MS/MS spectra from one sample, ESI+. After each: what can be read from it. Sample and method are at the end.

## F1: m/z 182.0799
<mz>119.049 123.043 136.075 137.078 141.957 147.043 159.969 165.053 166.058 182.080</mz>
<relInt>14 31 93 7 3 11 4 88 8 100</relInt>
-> [M+H]+, C9H11NO3, NC(Cc1ccc(O)cc1)C(=O)O, Tyrosine [level 2]. Belongs to Organic acids and derivatives / Carboxylic acids and derivatives. Observed at 0.4 min.
Peaks:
m/z 182.080 C9H12NO3+ (precursor)
m/z 165.053 C9H9O3+ loss of NH3
m/z 147.043 C9H7O2+ loss of H2O + NH3
m/z 136.075 C8H10NO+ loss of CH2O2
m/z 123.043 C7H7O2+ loss of C2H5NO
m/z 119.049 C8H7O+ loss of CH5NO2

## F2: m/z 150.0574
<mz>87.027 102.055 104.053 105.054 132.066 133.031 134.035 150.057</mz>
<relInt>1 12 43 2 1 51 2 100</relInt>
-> Composition C5H12NO2S+; not identified further. Class: Carboxylic acids and derivatives. Estimated probability 1.00. Observed at 0.4 min.
Peaks:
m/z 150.057 C5H12NO2S+ (precursor)
m/z 133.031 C5H9O2S+ loss of NH3
m/z 104.053 C4H10NS+ loss of CH2O2
m/z 102.055 C4H8NO2+ loss of CH4S

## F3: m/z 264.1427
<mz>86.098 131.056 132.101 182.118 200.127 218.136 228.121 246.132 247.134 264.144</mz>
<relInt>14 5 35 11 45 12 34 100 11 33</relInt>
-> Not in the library, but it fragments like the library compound (CC(C)CC(NC(C=O)C(O)C(O)C(O)CO)C(=O)O) offset by -30.0106 = -CH2O. 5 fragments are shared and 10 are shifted. Likely C11H21NO6, observed as [M+H]+. The link is tentative. Observed at 0.4 min.
Peaks:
m/z 264.144 C11H22NO6+ (precursor)
m/z 246.132 C11H20NO5+ loss of H2O
m/z 228.121 C11H18NO4+ loss of 2 H2O
m/z 200.127 C10H18NO3+ loss of CH2O2 + H2O
m/z 182.118 C10H16NO2+ loss of CH6O4
m/z 132.101 C6H14NO2+

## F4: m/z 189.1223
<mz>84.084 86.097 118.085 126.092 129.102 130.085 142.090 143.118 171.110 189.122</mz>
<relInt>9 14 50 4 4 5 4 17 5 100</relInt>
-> Likely formula C8H16N2O3 ([M+H]+, ion C8H17N2O3+). Class: Carboxylic acids and derivatives. Estimated probability 0.90. Observed at 0.4 min.
Structure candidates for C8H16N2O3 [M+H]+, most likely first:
2-(3-aminopropanoylamino)-3-methylbutanoic acid, CC(C)C(NC(=O)CCN)C(=O)O 14%
Ala-Val, CC(N)C(=O)NC(C(=O)O)C(C)C 6%
something else 80%
Peaks:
m/z 189.122 C8H17N2O3+ (precursor)
m/z 143.118 C7H15N2O+ loss of CH2O2
m/z 130.085 C6H12NO2+ loss of C2H5NO
m/z 129.102 C6H13N2O+ loss of C2H4O2
m/z 118.085 C5H12NO2+ loss of C3H5NO
m/z 86.097 C5H12N+

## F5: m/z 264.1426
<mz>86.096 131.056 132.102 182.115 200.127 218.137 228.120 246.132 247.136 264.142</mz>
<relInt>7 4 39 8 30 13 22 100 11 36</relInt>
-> Likely formula C11H21NO6 ([M+H]+, ion C11H22NO6+). Class: Carboxylic acids and derivatives. Estimated probability 0.98. Observed at 0.4 min.
Structure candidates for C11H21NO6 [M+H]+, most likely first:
CC(C)CC(NCC(=O)C(O)C(O)CO)C(=O)O 19%
CC(C)CC(NCC1(O)OCC(O)C1O)C(=O)O (in silico) 11%
CCC(C)C(NCC(=O)C(O)C(O)CO)C(=O)O 4%
something else 66%
Peaks:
m/z 264.142 C11H22NO6+ (precursor)
m/z 246.132 C11H20NO5+ loss of H2O
m/z 218.137 C10H20NO4+ loss of CH2O2
m/z 200.127 C10H18NO3+ loss of CH2O2 + H2O
m/z 182.115 C10H16NO2+ loss of CH6O4
m/z 132.102 C6H14NO2+
m/z 86.096 C5H12N+

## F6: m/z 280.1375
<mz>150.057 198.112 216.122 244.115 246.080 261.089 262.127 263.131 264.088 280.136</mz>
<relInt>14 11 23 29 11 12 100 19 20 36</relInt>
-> Likely formula C11H21NO7 ([M+H]+, ion C11H22NO7+). Class: Carboxylic acids and derivatives. Estimated probability 0.96. Observed at 0.4 min.
Structure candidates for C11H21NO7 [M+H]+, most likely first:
N-(1-Deoxy-1-fructosyl)valine, CC(C)C(NCC1(O)OC(CO)C(O)C1O)C(=O)O 23%
CC(C)C(NCC(=O)C(O)C(O)C(O)CO)C(=O)O 12%
N-(1-deoxy-fructopyranos-1-yl)-valine betaine, CC(C)C(NCC1(O)OCC(O)C(O)C1O)C(=O)O 9%
CC(C)C(NC(C=O)C(O)C(O)C(O)CO)C(=O)O 7%
something else 49%
Peaks:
m/z 280.136 C11H22NO7+ (precursor)
m/z 262.127 C11H20NO6+ loss of H2O
m/z 216.122 C10H18NO4+ loss of CH2O2 + H2O
m/z 198.112 C10H16NO3+ loss of CH6O4

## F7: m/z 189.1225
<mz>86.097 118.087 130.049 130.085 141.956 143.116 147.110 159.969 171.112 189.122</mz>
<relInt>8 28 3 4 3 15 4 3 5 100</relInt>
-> Likely formula C8H16N2O3 ([M+H]+, ion C8H17N2O3+). Class: Carboxylic acids and derivatives. Estimated probability 0.96. Observed at 0.4 min.
Structure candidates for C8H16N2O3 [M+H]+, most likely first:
2-(3-aminopropanoylamino)-3-methylbutanoic acid, CC(C)C(NC(=O)CCN)C(=O)O 7%
Ala-Val, CC(N)C(=O)NC(C(=O)O)C(C)C 5%
something else 88%
Peaks:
m/z 189.122 C8H17N2O3+ (precursor)
m/z 171.112 C8H15N2O2+ loss of H2O
m/z 130.085 C6H12NO2+ loss of C2H5NO
m/z 130.049 C5H8NO3+ loss of C3H9N
m/z 118.087 C5H12NO2+ loss of C3H5NO
m/z 86.097 C5H12N+

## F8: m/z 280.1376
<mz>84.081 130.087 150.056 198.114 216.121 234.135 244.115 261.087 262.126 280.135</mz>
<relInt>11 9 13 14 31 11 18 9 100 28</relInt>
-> Likely formula C11H21NO7 ([M+H]+, ion C11H22NO7+). Class: Carboxylic acids and derivatives. Estimated probability 0.95. Observed at 0.4 min.
Structure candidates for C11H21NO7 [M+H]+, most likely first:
N-(1-Deoxy-1-fructosyl)valine, CC(C)C(NCC1(O)OC(CO)C(O)C1O)C(=O)O 22%
CC(C)C(NCC(=O)C(O)C(O)C(O)CO)C(=O)O 12%
N-(1-deoxy-fructopyranos-1-yl)-valine betaine, CC(C)C(NCC1(O)OCC(O)C(O)C1O)C(=O)O 9%
CC(C)C(NC(C=O)C(O)C(O)C(O)CO)C(=O)O 7%
something else 50%
Peaks:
m/z 280.135 C11H22NO7+ (precursor)
m/z 262.126 C11H20NO6+ loss of H2O
m/z 244.115 C11H18NO5+ loss of 2 H2O
m/z 216.121 C10H18NO4+ loss of CH2O2 + H2O
m/z 84.081 C5H10N+

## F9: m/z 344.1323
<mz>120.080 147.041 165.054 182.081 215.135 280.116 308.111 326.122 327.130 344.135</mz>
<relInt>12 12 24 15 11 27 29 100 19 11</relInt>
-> Likely formula C15H21NO8 ([M+H]+, ion C15H22NO8+). Class: Carboxylic acids and derivatives. Estimated probability 0.93. Observed at 0.6 min.
Structure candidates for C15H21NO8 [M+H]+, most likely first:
N-(1-deoxy-fructopyranos-1-yl)-tyrosine betaine, O=C(O)C(Cc1ccc(O)cc1)NCC1(O)OCC(O)C(O)C1O 25%
N-Fructosyl tyrosine, O=C(O)C(Cc1ccc(O)cc1)NCC1(O)OC(CO)C(O)C1O 17%
something else 58%
Peaks:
m/z 344.135 C15H22NO8+ (precursor)
m/z 327.130 C15H21NO7+•
m/z 326.122 C15H20NO7+ loss of H2O
m/z 308.111 C15H18NO6+ loss of 2 H2O
m/z 280.116 C14H18NO5+ loss of CH2O2 + H2O
m/z 182.081 C9H12NO3+
m/z 165.054 C9H9O3+
m/z 120.080 C8H10N+

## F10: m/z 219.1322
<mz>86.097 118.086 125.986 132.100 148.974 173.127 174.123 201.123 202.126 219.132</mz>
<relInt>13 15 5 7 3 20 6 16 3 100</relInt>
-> Likely formula C9H18N2O4 ([M+H]+, ion C9H19N2O4+). Class: Carboxylic acids and derivatives. Estimated probability 0.80. Observed at 0.6 min.
Structure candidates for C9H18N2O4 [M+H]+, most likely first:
Serylleucine, CC(C)CC(NC(=O)C(N)CO)C(=O)O 14%
CC(C)CC(NC(=O)C(O)CN)C(=O)O 8%
something else 78%
Peaks:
m/z 219.132 C9H19N2O4+ (precursor)
m/z 201.123 C9H17N2O3+ loss of H2O
m/z 173.127 C8H17N2O2+ loss of CH2O2
m/z 132.100 C6H14NO2+ loss of C3H5NO2
m/z 118.086 C5H12NO2+
m/z 86.097 C5H12N+

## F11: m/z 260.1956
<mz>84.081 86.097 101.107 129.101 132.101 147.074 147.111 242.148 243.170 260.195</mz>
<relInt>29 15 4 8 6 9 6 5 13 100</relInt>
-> Formula C12H25N3O3, ion [M+H]+. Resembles Lysyl-Isoleucine (CCC(C)C(NC(=O)C(N)CCCCN)C(=O)O) but not peak for peak; possibly an isomer. Ambiguous: H-Lys-Leu-OH (CC(C)CC(NC(=O)C(N)CCCCN)C(=O)O) fits too. Class: Organic acids and derivatives > Carboxylic acids and derivatives. Observed at 0.6 min.
Peaks:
m/z 260.195 C12H26N3O3+ (precursor)
m/z 243.170 C12H23N2O3+ loss of NH3
m/z 147.111 C6H15N2O2+
m/z 132.101 C6H14NO2+
m/z 129.101 C6H13N2O+
m/z 101.107 C5H13N2+
m/z 86.097 C5H12N+
m/z 84.081 C5H10N+

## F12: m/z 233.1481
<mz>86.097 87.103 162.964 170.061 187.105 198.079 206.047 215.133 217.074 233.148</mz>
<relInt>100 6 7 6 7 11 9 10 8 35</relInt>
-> Likely formula C10H20N2O4 ([M+H]+, ion C10H21N2O4+). Class: Carboxylic acids and derivatives. Estimated probability 0.92. Observed at 0.7 min.
Peaks:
m/z 233.148 C10H21N2O4+ (precursor)
m/z 86.097 C5H12N+

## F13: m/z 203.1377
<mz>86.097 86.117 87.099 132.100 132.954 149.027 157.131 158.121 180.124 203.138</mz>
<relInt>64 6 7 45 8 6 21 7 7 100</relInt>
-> Likely formula C9H18N2O3 ([M+H]+, ion C9H19N2O3+). Class: Carboxylic acids and derivatives. Estimated probability 0.94. Observed at 0.7 min.
Structure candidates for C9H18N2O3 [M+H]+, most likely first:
Ala-Leu, CC(C)CC(NC(=O)C(C)N)C(=O)O 26%
Ala-Ile, CCC(C)C(NC(=O)C(C)N)C(=O)O 22%
H-Beta-Ala-Leu-OH, CC(C)CC(NC(=O)CCN)C(=O)O 4%
something else 48%
Peaks:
m/z 203.138 C9H19N2O3+ (precursor)
m/z 132.100 C6H14NO2+ loss of C3H5NO
m/z 86.097 C5H12N+

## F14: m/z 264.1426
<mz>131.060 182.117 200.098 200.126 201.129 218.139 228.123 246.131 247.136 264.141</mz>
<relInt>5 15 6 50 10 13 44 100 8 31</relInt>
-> Likely formula C11H21NO6 ([M+H]+, ion C11H22NO6+). Class: Carboxylic acids and derivatives. Estimated probability 0.95. Observed at 0.9 min.
Structure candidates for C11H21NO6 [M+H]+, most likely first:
CC(C)CC(NCC(=O)C(O)C(O)CO)C(=O)O 19%
CC(C)CC(NCC1(O)OCC(O)C1O)C(=O)O (in silico) 11%
CCC(C)C(NCC(=O)C(O)C(O)CO)C(=O)O 4%
something else 66%
Peaks:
m/z 264.141 C11H22NO6+ (precursor)
m/z 246.131 C11H20NO5+ loss of H2O
m/z 228.123 C11H18NO4+ loss of 2 H2O
m/z 218.139 C10H20NO4+ loss of CH2O2
m/z 200.126 C10H18NO3+ loss of CH2O2 + H2O
m/z 182.117 C10H16NO2+ loss of CH6O4

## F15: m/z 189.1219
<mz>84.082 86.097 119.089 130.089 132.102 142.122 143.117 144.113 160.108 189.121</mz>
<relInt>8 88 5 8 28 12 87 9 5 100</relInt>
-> Likely formula C8H16N2O3 ([M+H]+, ion C8H17N2O3+). Class: Carboxylic acids and derivatives. Estimated probability 0.93. Observed at 0.9 min.
Structure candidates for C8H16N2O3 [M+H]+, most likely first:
Gly-Ile, CCC(C)C(NC(=O)CN)C(=O)O 14%
Gly-Leu, CC(C)CC(NC(=O)CN)C(=O)O 7%
something else 79%
Peaks:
m/z 189.121 C8H17N2O3+ (precursor)
m/z 143.117 C7H15N2O+ loss of CH2O2
m/z 132.102 C6H14NO2+ loss of C2H3NO
m/z 86.097 C5H12N+
m/z 84.082 C5H10N+

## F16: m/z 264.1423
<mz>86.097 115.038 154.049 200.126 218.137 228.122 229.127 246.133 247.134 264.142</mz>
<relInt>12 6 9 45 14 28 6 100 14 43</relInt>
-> Likely formula C11H21NO6 ([M+H]+, ion C11H22NO6+). Class: Carboxylic acids and derivatives. Estimated probability 0.94. Observed at 0.9 min.
Structure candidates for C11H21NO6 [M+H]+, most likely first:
CC(C)CC(NCC(=O)C(O)C(O)CO)C(=O)O 19%
CC(C)CC(NCC1(O)OCC(O)C1O)C(=O)O (in silico) 11%
CCC(C)C(NCC(=O)C(O)C(O)CO)C(=O)O 4%
something else 66%
Peaks:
m/z 264.142 C11H22NO6+ (precursor)
m/z 246.133 C11H20NO5+ loss of H2O
m/z 228.122 C11H18NO4+ loss of 2 H2O
m/z 218.137 C10H20NO4+ loss of CH2O2
m/z 200.126 C10H18NO3+ loss of CH2O2 + H2O
m/z 115.038 C5H7O3+

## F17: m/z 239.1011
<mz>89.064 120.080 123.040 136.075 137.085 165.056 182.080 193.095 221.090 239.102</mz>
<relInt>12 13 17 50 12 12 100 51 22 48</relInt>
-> C11H14N2O4, [M+H]+: Gly-Tyr or an isomer (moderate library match). NCC(=O)NC(Cc1ccc(O)cc1)C(=O)O. (Organic acids and derivatives / Carboxylic acids and derivatives). Observed at 1.0 min.
Peaks:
m/z 239.102 C11H15N2O4+ (precursor)
m/z 193.095 C10H13N2O2+ loss of CH2O2
m/z 182.080 C9H12NO3+ loss of C2H3NO
m/z 136.075 C8H10NO+
m/z 123.040 C2H7N2O4+

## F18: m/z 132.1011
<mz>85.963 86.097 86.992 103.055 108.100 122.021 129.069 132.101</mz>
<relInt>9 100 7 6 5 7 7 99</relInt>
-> Likely formula C6H13NO2 ([M+H]+, ion C6H14NO2+). Class: Carboxylic acids and derivatives. Estimated probability 0.99. Observed at 1.1 min.
Structure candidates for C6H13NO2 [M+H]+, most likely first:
Isoleucine, CCC(C)C(N)C(=O)O 20%
Leucine, CC(C)CC(N)C(=O)O 5%
something else 75%
Peaks:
m/z 132.101 C6H14NO2+ (precursor)
m/z 86.097 C5H12N+ loss of CH2O2

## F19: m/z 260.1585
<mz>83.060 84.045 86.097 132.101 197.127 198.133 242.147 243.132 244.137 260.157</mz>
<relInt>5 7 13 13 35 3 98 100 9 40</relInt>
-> Likely formula C11H21N3O4 ([M+H]+, ion C11H22N3O4+). Class: Carboxylic acids and derivatives. Estimated probability 0.98. Observed at 1.1 min.
Peaks:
m/z 260.157 C11H22N3O4+ (precursor)
m/z 243.132 C11H19N2O4+ loss of NH3
m/z 197.127 C10H17N2O2+ loss of CH5NO2
m/z 132.101 C6H14NO2+
m/z 86.097 C5H12N+
m/z 84.045 C4H6NO+
m/z 83.060 C4H7N2+

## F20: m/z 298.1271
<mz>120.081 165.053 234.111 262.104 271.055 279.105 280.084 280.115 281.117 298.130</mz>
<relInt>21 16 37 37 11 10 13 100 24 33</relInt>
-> Composition C14H20NO6+; not identified further. Estimated probability 0.95. Observed at 1.1 min.
Peaks:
m/z 298.130 C14H20NO6+ (precursor)
m/z 280.115 C14H18NO5+ loss of H2O
m/z 262.104 C14H16NO4+ loss of 2 H2O
m/z 234.111 C13H16NO3+ loss of CH2O2 + H2O
m/z 165.053 C9H9O3+
m/z 120.081 C8H10N+

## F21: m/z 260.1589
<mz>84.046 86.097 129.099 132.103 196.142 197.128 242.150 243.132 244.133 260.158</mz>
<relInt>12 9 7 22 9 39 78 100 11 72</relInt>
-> Likely formula C11H21N3O4 ([M+H]+, ion C11H22N3O4+). Class: Carboxylic acids and derivatives. Estimated probability 0.97. Observed at 1.1 min.
Peaks:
m/z 260.158 C11H22N3O4+ (precursor)
m/z 243.132 C11H19N2O4+ loss of NH3
m/z 242.150 C11H20N3O3+ loss of H2O
m/z 197.128 C10H17N2O2+ loss of CH5NO2
m/z 196.142 C10H18N3O+ loss of CH2O2 + H2O
m/z 86.097 C5H12N+

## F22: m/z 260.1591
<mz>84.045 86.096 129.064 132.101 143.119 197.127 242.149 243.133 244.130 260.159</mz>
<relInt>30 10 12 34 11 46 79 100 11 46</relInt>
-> Likely formula C11H21N3O4 ([M+H]+, ion C11H22N3O4+). Class: Carboxylic acids and derivatives. Estimated probability 0.95. Observed at 1.1 min.
Structure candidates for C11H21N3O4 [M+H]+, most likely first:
Gln-Ile, CCC(C)C(NC(=O)C(N)CCC(N)=O)C(=O)O 10%
Gln-Leu, CC(C)CC(NC(=O)C(N)CCC(N)=O)C(=O)O 6%
something else 84%
Peaks:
m/z 260.159 C11H22N3O4+ (precursor)
m/z 244.130 C10H18N3O4+ loss of CH4
m/z 243.133 C11H19N2O4+ loss of NH3
m/z 242.149 C11H20N3O3+ loss of H2O
m/z 197.127 C10H17N2O2+ loss of CH5NO2
m/z 132.101 C6H14NO2+
m/z 129.064 C5H9N2O2+
m/z 86.096 C5H12N+
m/z 84.045 C4H6NO+

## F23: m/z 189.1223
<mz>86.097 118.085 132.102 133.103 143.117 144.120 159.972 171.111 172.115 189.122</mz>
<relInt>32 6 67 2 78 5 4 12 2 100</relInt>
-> Gly-Leu, C8H16N2O3, [M+H]+, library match (level 2). SMILES CC(C)CC(NC(=O)CN)C(=O)O Stereochemistry is not determined. (Carboxylic acids and derivatives). Observed at 1.2 min.
Peaks:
m/z 189.122 C8H17N2O3+ (precursor)
m/z 143.117 C7H15N2O+ loss of CH2O2
m/z 132.102 C6H14NO2+ loss of C2H3NO

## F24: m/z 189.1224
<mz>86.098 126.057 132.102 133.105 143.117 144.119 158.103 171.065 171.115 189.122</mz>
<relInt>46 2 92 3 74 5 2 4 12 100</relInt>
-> C8H16N2O3, seen as [M+H]+. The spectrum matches Gly-Leu, CC(C)CC(NC(=O)CN)C(=O)O (MSI level 2). Stereochemistry is not determined. (Carboxylic acids and derivatives). Observed at 1.2 min.
Peaks:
m/z 189.122 C8H17N2O3+ (precursor)
m/z 143.117 C7H15N2O+ loss of CH2O2
m/z 132.102 C6H14NO2+ loss of C2H3NO

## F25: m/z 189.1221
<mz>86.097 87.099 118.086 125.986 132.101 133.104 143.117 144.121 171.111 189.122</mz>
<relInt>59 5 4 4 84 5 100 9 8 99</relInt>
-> Likely formula C8H16N2O3 ([M+H]+, ion C8H17N2O3+). Class: Carboxylic acids and derivatives. Estimated probability 0.98. Observed at 1.2 min.
Structure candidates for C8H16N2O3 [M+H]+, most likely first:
Gly-Ile, CCC(C)C(NC(=O)CN)C(=O)O 17%
something else 83%
Peaks:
m/z 189.122 C8H17N2O3+ (precursor)
m/z 171.111 C8H15N2O2+ loss of H2O
m/z 143.117 C7H15N2O+ loss of CH2O2
m/z 132.101 C6H14NO2+ loss of C2H3NO
m/z 118.086 C5H12NO2+ loss of C3H5NO
m/z 86.097 C5H12N+

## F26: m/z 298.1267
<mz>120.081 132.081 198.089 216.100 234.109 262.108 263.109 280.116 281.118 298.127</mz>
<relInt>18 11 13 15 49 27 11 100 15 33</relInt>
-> Likely formula C14H19NO6 ([M+H]+, ion C14H20NO6+). Class: Carboxylic acids and derivatives. Estimated probability 0.93. Observed at 1.5 min.
Structure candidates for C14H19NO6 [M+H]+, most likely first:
O=C(O)C(Cc1ccccc1)NCC1(O)OCC(O)C1O 24%
O=C(O)C(Cc1ccccc1)NCC(=O)C(O)C(O)CO 19%
something else 57%
Peaks:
m/z 298.127 C14H20NO6+ (precursor)
m/z 280.116 C14H18NO5+ loss of H2O
m/z 216.100 C13H14NO2+ loss of CH6O4
m/z 198.089 C13H12NO+
m/z 132.081 C9H10N+
m/z 120.081 C8H10N+

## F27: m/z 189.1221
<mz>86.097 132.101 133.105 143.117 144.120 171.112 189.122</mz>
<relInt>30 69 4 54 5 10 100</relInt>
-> Composition C8H17N2O3+; not identified further. Class: Carboxylic acids and derivatives. Estimated probability 1.00. Observed at 1.5 min.
Peaks:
m/z 189.122 C8H17N2O3+ (precursor)
m/z 171.112 C8H15N2O2+ loss of H2O
m/z 143.117 C7H15N2O+ loss of CH2O2
m/z 132.101 C6H14NO2+ loss of C2H3NO
m/z 86.097 C5H12N+

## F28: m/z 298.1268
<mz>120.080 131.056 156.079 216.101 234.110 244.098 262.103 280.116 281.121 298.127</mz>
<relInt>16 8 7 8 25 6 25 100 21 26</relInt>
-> Likely formula C14H19NO6 ([M+H]+, ion C14H20NO6+). Class: Carboxylic acids and derivatives. Estimated probability 0.92. Observed at 1.5 min.
Structure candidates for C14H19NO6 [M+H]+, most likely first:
O=C(O)C(Cc1ccccc1)NCC1(O)OCC(O)C1O 24%
O=C(O)C(Cc1ccccc1)NCC(=O)C(O)C(O)CO 19%
something else 57%
Peaks:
m/z 280.116 C14H18NO5+ loss of H2O
m/z 234.110 C13H16NO3+ loss of CH2O2 + H2O
m/z 216.101 C13H14NO2+ loss of CH6O4
m/z 120.080 C8H10N+

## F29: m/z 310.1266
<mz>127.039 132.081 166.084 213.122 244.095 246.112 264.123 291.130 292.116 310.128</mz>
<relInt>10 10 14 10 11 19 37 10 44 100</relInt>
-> Composition C15H20NO6+; not identified further. Estimated probability 0.99. Observed at 1.5 min.
Peaks:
m/z 310.128 C15H20NO6+ (precursor)
m/z 292.116 C15H18NO5+ loss of H2O
m/z 264.123 C14H18NO4+ loss of CH2O2
m/z 246.112 C14H16NO3+ loss of CH2O2 + H2O
m/z 244.095 C14H14NO3+ loss of CH6O3
m/z 132.081 C9H10N+
m/z 127.039 C6H7O3+

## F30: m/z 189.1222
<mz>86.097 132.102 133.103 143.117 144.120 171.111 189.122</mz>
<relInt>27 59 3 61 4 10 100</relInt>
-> Composition C8H17N2O3+; not identified further. Class: Carboxylic acids and derivatives. Estimated probability 1.00. Observed at 1.5 min.
Peaks:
m/z 189.122 C8H17N2O3+ (precursor)
m/z 171.111 C8H15N2O2+ loss of H2O
m/z 143.117 C7H15N2O+ loss of CH2O2
m/z 132.102 C6H14NO2+ loss of C2H3NO

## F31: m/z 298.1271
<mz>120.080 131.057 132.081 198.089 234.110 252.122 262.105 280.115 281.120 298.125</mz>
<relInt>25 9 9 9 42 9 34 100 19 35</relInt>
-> Likely formula C14H19NO6 ([M+H]+, ion C14H20NO6+). Class: Carboxylic acids and derivatives. Estimated probability 0.94. Observed at 1.5 min.
Structure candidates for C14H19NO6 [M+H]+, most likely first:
O=C(O)C(Cc1ccccc1)NCC1(O)OCC(O)C1O 24%
O=C(O)C(Cc1ccccc1)NCC(=O)C(O)C(O)CO 19%
something else 57%
Peaks:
m/z 298.125 C14H20NO6+ (precursor)
m/z 280.115 C14H18NO5+ loss of H2O
m/z 262.105 C14H16NO4+ loss of 2 H2O
m/z 252.122 C13H18NO4+ loss of CH2O2
m/z 234.110 C13H16NO3+ loss of CH2O2 + H2O
m/z 198.089 C13H12NO+
m/z 132.081 C9H10N+
m/z 120.080 C8H10N+

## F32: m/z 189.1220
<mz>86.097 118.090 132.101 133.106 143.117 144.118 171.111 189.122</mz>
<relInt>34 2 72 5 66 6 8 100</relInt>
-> Composition C8H17N2O3+; not identified further. Class: Carboxylic acids and derivatives. Estimated probability 1.00. Observed at 1.5 min.
Peaks:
m/z 189.122 C8H17N2O3+ (precursor)
m/z 143.117 C7H15N2O+ loss of CH2O2
m/z 132.101 C6H14NO2+ loss of C2H3NO
m/z 86.097 C5H12N+

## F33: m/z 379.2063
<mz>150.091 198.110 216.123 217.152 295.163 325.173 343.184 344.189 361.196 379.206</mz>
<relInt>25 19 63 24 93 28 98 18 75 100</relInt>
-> Likely formula C16H30N2O8 ([M+H]+, ion C16H31N2O8+). Class: Carboxylic acids and derivatives. Estimated probability 0.94. Observed at 1.6 min.
Structure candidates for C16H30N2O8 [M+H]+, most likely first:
CC(C)C(NC(=O)C(NCC(=O)C(O)C(O)C(O)CO)C(C)C)C(=O)O (in silico) 15%
CC(C)C(NC(=O)C(NCC1(O)OCC(O)C(O)C1O)C(C)C)C(=O)O (in silico) 4%
something else 81%
Peaks:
m/z 379.206 C16H31N2O8+ (precursor)
m/z 361.196 C16H29N2O7+ loss of H2O
m/z 343.184 C16H27N2O6+ loss of 2 H2O
m/z 325.173 C16H25N2O5+ loss of 3 H2O
m/z 295.163 C15H23N2O4+ loss of CH8O4
m/z 216.123 C10H18NO4+
m/z 150.091 C9H12NO+

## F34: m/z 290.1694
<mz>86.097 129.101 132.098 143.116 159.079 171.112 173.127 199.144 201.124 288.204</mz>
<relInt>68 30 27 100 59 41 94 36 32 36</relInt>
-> Likely formula C12H23N3O5 ([M+H]+, ion C12H24N3O5+). Estimated probability 0.99. Observed at 1.6 min.
Structure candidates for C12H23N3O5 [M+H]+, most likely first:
Leu-Gly-Thr, CC(C)CC(N)C(=O)NCC(=O)NC(C(=O)O)C(C)O 7%
Gly-Ile-Thr, CCC(C)C(NC(=O)CN)C(=O)NC(C(=O)O)C(C)O 4%
something else 89%
Peaks:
m/z 201.124 C12H15N3+•
m/z 199.144 C10H19N2O2+ loss of C2H5NO3
m/z 173.127 C8H17N2O2+
m/z 171.112 C8H15N2O2+
m/z 159.079 C11H11O+
m/z 143.116 C7H15N2O+
m/z 129.101 C6H13N2O+
m/z 86.097 C5H12N+

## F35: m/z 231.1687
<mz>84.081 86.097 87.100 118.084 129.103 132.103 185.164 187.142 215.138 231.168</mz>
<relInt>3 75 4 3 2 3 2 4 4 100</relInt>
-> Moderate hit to H-Ile-Val-OH, CCC(C)C(N)C(=O)NC(C(=O)O)C(C)C; C11H22N2O3 as [M+H]+. The formula is firmer than the structure. The isomer CCCCNCC(=O)NC(C(=O)O)C(C)C fits about as well. (Organic acids and derivatives > Carboxylic acids and derivatives). Observed at 1.7 min.
Peaks:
m/z 231.168 C11H23N2O3+ (precursor)
m/z 187.142 C9H19N2O2+ loss of C2H4O
m/z 185.164 C10H21N2O+ loss of CH2O2
m/z 86.097 C5H12N+

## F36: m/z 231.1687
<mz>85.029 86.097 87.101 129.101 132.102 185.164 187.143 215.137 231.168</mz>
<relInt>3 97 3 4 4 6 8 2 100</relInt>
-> Neutral formula C11H22N2O3 ([M+H]+); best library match H-Ile-Val-OH, SMILES CCC(C)C(N)C(=O)NC(C(=O)O)C(C)C. The spectrum does not separate it from CCCCNCC(=O)NC(C(=O)O)C(C)C. (Carboxylic acids and derivatives). Observed at 1.7 min.
Peaks:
m/z 231.168 C11H23N2O3+ (precursor)
m/z 187.143 C9H19N2O2+ loss of C2H4O
m/z 185.164 C10H21N2O+ loss of CH2O2
m/z 86.097 C5H12N+
m/z 85.029 C4H5O2+

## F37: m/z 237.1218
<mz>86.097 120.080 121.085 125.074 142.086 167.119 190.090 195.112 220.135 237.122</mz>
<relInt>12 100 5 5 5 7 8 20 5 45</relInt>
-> Likely formula C12H16N2O3 ([M+H]+, ion C12H17N2O3+). Class: Carboxylic acids and derivatives. Estimated probability 0.95. Observed at 1.7 min.
Peaks:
m/z 237.122 C12H17N2O3+ (precursor)
m/z 195.112 C10H15N2O2+ loss of C2H2O
m/z 142.086 C7H12NO2+ loss of C5H5NO
m/z 120.080 C8H10N+

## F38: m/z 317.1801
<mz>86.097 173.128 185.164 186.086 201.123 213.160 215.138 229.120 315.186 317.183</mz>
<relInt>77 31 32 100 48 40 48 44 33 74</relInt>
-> Likely formula C13H24N4O5 ([M+H]+, ion C13H25N4O5+). Estimated probability 0.81. Observed at 1.7 min.
Structure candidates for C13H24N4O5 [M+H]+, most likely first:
Leu-Asn-Ala, CC(C)CC(N)C(=O)NC(CC(N)=O)C(=O)NC(C)C(=O)O 5%
Ala-Asn-Ile, CCC(C)C(NC(=O)C(CC(N)=O)NC(=O)C(C)N)C(=O)O 4%
Gly-Gln-Leu, CC(C)CC(NC(=O)C(CCC(N)=O)NC(=O)CN)C(=O)O 3%
something else 88%
Peaks:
m/z 317.183 C13H25N4O5+ (precursor)
m/z 229.120 C13H15N3O+•
m/z 215.138 C10H19N2O3+
m/z 213.160 C11H21N2O2+
m/z 201.123 C9H17N2O3+
m/z 186.086 C7H12N3O3+
m/z 185.164 C10H21N2O+
m/z 173.128 C8H17N2O2+
m/z 86.097 C5H12N+

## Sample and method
Sample origin: Mus musculus
MS platform: maXis
Preparation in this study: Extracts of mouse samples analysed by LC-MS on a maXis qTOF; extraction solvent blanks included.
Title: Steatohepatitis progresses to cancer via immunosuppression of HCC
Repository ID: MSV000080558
